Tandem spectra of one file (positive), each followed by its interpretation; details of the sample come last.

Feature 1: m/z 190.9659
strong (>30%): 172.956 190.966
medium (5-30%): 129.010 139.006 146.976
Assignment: C7H5Cl2O2+; most likely C7H4Cl2O2 as [M+H]+. No structure assigned. RT = 13 s.
Ranked candidates for C7H4Cl2O2 [M+H]+: 2,4-Dichlorobenzoic acid, O=C(O)c1ccc(Cl)cc1Cl, p=0.30 | 2,6-dichlorobenzoic acid, O=C(O)c1c(Cl)cccc1Cl, p=0.10 | 2,5-dichlorobenzoic acid, O=C(O)c1cc(Cl)ccc1Cl, p=0.09 | 3,4-dichlorobenzoic acid, O=C(O)c1ccc(Cl)c(Cl)c1, p=0.05 | 2,3-dichlorobenzoic acid, O=C(O)c1cccc(Cl)c1Cl, p=0.05 | other, p=0.41

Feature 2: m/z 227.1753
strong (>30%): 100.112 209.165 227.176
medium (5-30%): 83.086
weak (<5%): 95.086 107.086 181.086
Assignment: Fragments: 209.165 C12H21N2O+, 100.112 C6H14N+, 83.086 C6H11+. Composition C12H23N2O2+; not identified further. RT = 19 s

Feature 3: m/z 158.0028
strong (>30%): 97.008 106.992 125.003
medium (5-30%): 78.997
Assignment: No confident match or formula. RT = 33 s

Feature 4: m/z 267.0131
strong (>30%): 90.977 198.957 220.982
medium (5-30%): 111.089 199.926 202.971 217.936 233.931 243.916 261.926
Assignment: No confident match or formula. RT = 35 s

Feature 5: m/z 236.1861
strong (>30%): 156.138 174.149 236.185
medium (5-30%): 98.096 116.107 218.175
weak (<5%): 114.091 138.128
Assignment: Peaks explained: 174.149 C9H20NO2+, 156.138 C9H18NO+. C11H26NO4+; most likely C11H25NO4 as [M+H]+. No structure assigned. RT = 39 s.
Ranked candidates for C11H25NO4 [M+H]+: CC(O)CN(CC(C)O)CC(C)OCCO, p=0.38 | other, p=0.62

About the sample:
Source given for the study: environmental samples
Mass spectrometer: Q Exactive
Preparation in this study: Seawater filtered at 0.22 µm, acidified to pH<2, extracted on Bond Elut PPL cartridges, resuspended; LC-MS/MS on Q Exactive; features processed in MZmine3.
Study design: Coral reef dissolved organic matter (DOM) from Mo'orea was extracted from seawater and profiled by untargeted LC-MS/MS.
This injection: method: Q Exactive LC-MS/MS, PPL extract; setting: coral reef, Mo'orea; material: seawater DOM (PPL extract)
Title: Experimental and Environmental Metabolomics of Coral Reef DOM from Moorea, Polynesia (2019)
